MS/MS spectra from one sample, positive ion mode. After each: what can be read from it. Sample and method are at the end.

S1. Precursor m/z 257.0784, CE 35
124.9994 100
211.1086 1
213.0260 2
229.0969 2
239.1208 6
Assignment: The ion is C8H18O7P+. Likely class: Organic phosphoric acids and derivatives. Observed at 15.9 min.
Peaks:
- 124.9994: C2H6O4P+

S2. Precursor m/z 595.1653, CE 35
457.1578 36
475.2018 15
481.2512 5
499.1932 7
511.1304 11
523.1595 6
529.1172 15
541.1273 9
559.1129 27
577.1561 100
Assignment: The ion is C27H31O15+. Likely class: Flavonoids. Observed at 34.9 min.
Peaks:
- 577.1561: C27H29O14+ loss of H2O
- 529.1172: C22H25O15+ loss of C5H6

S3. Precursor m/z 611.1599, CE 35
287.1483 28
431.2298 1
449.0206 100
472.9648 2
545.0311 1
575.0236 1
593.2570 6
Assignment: Ion formula probably C27H31O16+. Observed at 36.1 min.
Peaks:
- 449.0206: C15H13O16+
- 287.1483: C14H23O6+

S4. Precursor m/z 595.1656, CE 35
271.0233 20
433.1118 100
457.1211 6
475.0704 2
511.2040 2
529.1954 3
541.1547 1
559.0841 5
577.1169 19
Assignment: The ion is C27H31O15+. Observed at 39.1 min.
Peaks:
- 433.1118: C21H21O10+

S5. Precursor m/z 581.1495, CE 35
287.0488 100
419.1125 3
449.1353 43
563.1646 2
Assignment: The ion is C26H29O15+. Likely class: Flavonoids. Observed at 43.2 min.
Possible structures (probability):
- Cyanidine-3-O-sambubioside, OCC1OC(Oc2cc3c(O)cc(O)cc3[o+]c2-c2ccc(O)c(O)c2)C(OC2OCC(O)C(O)C2O)C(O)C1O as [M]+, p=0.36
- O=c1c(OC2OC(CO)C(O)C(OC3OCC(O)C(O)C3O)C2O)c(-c2ccc(O)cc2)oc2cc(O)cc(O)c12 as [M+H]+, p=0.03
- none of these, p=0.61

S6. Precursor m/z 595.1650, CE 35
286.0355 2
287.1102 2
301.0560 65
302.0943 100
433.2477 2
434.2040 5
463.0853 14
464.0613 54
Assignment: The ion is C27H31O15+. Observed at 47.0 min.
Peaks:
- 463.0853: C21H19O12+
- 302.0943: C20H14O3+•
- 301.0560: C12H13O9+
Possible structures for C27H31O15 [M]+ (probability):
- Cyanidin-3-O-rutinoside, CC1OC(OCC2OC(Oc3cc4c(O)cc(O)cc4[o+]c3-c3ccc(O)c(O)c3)C(O)C(O)C2O)C(O)C(O)C1O, p=0.14
- none of these, p=0.86

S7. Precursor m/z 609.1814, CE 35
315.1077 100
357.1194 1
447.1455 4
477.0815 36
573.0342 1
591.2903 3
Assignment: The ion is C28H33O15+. Observed at 50.2 min.
Peaks:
- 477.0815: C25H17O10+
- 447.1455: C26H23O7+
- 315.1077: C14H19O8+

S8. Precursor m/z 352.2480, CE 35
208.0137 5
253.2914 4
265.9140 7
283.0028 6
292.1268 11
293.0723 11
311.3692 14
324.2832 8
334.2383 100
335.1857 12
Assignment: The ion is C20H34NO4+. Observed at 79.2 min.
Peaks:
- 334.2383: C20H32NO3+ loss of H2O

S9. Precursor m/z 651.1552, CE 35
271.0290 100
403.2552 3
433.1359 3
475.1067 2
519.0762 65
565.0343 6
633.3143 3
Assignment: Formula only (level 4): C29H30O17, [M+H]+. Observed at 88.0 min.
Peaks:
- 519.0762: C23H19O14+
- 271.0290: C7H11O11+

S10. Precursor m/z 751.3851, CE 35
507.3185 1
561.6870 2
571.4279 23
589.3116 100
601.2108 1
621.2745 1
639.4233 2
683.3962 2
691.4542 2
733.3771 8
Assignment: Ion C44H55ClF3N2O3+; neutral C44H54ClF3N2O3, RDBE 17; structure open. Observed at 93.0 min.
Peaks:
- 733.3771: C44H53ClF3N2O2+ loss of H2O

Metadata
Listed for the study as a whole: Petroselinum crispum, blank sample
Mass spectrometer: LTQ-FT (Thermo Fisher Scientific)
Run details: cultivar: Paramount; tissue: shoot; treatment: greenhouse grown, 15N labeled; organism: Petroselinum crispum
Data set: LC-MS analysis of parsley
Repository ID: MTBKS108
